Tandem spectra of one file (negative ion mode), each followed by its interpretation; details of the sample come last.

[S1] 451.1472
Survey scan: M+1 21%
96.0091;74 (C4H2NO2-)
109.0170;364 (C5H3NO2-•)
109.0409;26
110.0248;89 (C5H4NO2-)
113.0355;76 (C4H5N2O2-)
127.0520;21
128.0357;23
147.0454;21
152.0478;36
153.0307;668 (C6H5N2O3-)
154.0621;18
164.0712;18
170.0572;999 (C6H8N3O3-)
171.0414;218 (C6H7N2O4-)
188.0679;203 (C6H10N3O4-)
200.0728;52
215.1395;18
226.9526;32
241.1198;16
244.0615;721 (C13H10NO4-)
257.0929;23
267.0761;27
301.0849;44
318.1105;41 (C15H16N3O5-)
354.1114;16
398.0992;140 (C19H16N3O7-)
415.1263;65 (C19H19N4O7-)
433.1376;46 (C19H21N4O8-)
Ion C19H23N4O9-, likely [M-H]- of C19H24N4O9; structure open. Class: Polypeptides. Retention time: 3.3 min. CE 30.
Chance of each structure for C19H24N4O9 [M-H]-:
0.21 NC(CC(=O)O)C(=O)NCC(=O)NC(CC(=O)O)C(=O)NC(Cc1ccccc1)C(=O)O (in silico)
0.79 not listed

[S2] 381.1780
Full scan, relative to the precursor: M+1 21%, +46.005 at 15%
84.0085;13
114.0557;24
116.0718;177 (C5H10NO2-)
124.0401;28
127.0513;75 (C5H7N2O2-)
128.0348;18
130.0867;22
142.0510;17
153.0672;78 (C7H9N2O2-)
155.0828;24
167.0463;216 (C7H7N2O3-)
169.1346;31 (C9H17N2O-)
183.1140;176 (C9H15N2O2-)
184.0722;28
185.0564;31 (C7H9N2O4-)
213.1246;751 (C10H17N2O3-)
213.1470;13
214.1268;16
227.1398;49 (C11H19N2O3-)
238.1193;26
240.1359;51 (C11H18N3O3-)
264.0648;16
264.0990;237 (C12H14N3O4-)
319.1758;13
337.1866;34
343.2011;14
363.1640;14
381.1760;999 (C17H25N4O6- (precursor))
Composition C17H25N4O6-; not identified further. Class: Polypeptides. Retention time: 3.3 min. CE 30.

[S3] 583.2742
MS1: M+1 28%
74.0247;144 (C2H4NO2-)
110.0247;33 (C5H4NO2-)
128.0353;121 (C5H6NO3-)
130.0875;46 (C6H12NO2-)
169.0622;18
185.0570;145 (C7H9N2O4-)
186.0879;22
187.0727;42 (C7H11N2O4-)
202.0836;20
223.0725;31 (C10H11N2O4-)
226.0836;29 (C9H12N3O4-)
227.1403;185 (C11H19N2O3-)
244.0944;33 (C9H14N3O5-)
266.1151;24
298.1042;34 (C12H16N3O6-)
315.1311;134 (C12H19N4O6-)
353.2180;19
355.1251;54 (C14H19N4O7-)
356.1945;54 (C15H26N5O5-)
370.2099;21
373.1365;73 (C14H21N4O8-)
397.2094;702 (C18H29N4O6-)
414.1988;52 (C17H28N5O7-)
424.2217;36
452.1789;25
468.2097;49 (C20H30N5O8-)
565.2635;91 (C25H37N6O9-)
583.2733;999 (C25H39N6O10- (precursor))
Composition C25H39N6O10-; not identified further. Class: Carboxylic acids and derivatives. Retention time: 3.3 min. CE 30.

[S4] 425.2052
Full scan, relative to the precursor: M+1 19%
116.0717;78 (C5H10NO2-)
124.0403;10
127.0513;34
128.0352;13
153.0671;22
167.0463;77 (C7H7N2O3-)
171.0774;27
183.1141;64 (C9H15N2O2-)
185.0566;16
213.1245;303 (C10H17N2O3-)
240.1361;15
263.1405;81 (C14H19N2O3-)
264.0990;118 (C12H14N3O4-)
335.1615;41 (C17H23N2O5-)
337.1877;16
381.1778;999 (C17H25N4O6-)
382.1808;19
395.1950;15
425.2054;17 (C19H29N4O7- (precursor))
Ion C19H29N4O7-, likely [M-H]- of C19H30N4O7; structure open. Class: Polypeptides. Retention time: 3.3 min. CE 30.
Chance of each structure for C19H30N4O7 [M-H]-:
0.20 CC(C)C(NC(=O)C1CCCN1C(=O)C(NC(=O)C1CCC(=O)N1)C(C)O)C(=O)O (in silico)
0.80 not listed

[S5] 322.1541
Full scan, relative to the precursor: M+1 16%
59.0138;125 (C2H3O2-)
71.0139;55 (C3H3O2-)
85.0297;24
87.0088;158 (C3H3O3-)
89.0245;67 (C3H5O3-)
98.0253;20
101.0249;19
102.0201;23
103.0036;127 (C3H3O4-)
116.0717;170 (C5H10NO2-)
128.0716;29
130.0623;26
140.0720;66 (C7H10NO2-)
142.0883;32
154.0515;64 (C7H8NO3-)
156.0663;22
164.0719;32
169.0984;31
170.0824;165 (C8H12NO3-)
175.0249;23
182.0828;117
226.9490;19
242.1873;125 (C12H24N3O2-)
278.1162;28
286.1360;32
286.1470;19
286.1774;999 (C13H24N3O4-)
286.2188;28
Ion C13H25ClN3O4-, likely [M+Cl]- of C13H25N3O4; structure open. Class: Polypeptides. Another ion of the same compound would help confirm this. Retention time: 3.3 min. CE 30.

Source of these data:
Source: Lacticaseibacillus casei
Instrument: Thermo Orbitrap Exploris 120
Preparation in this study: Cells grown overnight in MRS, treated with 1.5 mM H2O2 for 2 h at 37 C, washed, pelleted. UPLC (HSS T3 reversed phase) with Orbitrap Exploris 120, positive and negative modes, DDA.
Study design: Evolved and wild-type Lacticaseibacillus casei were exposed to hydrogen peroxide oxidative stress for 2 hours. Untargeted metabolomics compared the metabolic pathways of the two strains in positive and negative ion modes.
Material: bacterial cells
Method: negative ion mode, reversed phase
Medium: MRS
Genotype: evolved strain
Time: 2 hours
Treatment: hydrogen peroxide oxidative stress
Dose: 1.5 mM
Dataset: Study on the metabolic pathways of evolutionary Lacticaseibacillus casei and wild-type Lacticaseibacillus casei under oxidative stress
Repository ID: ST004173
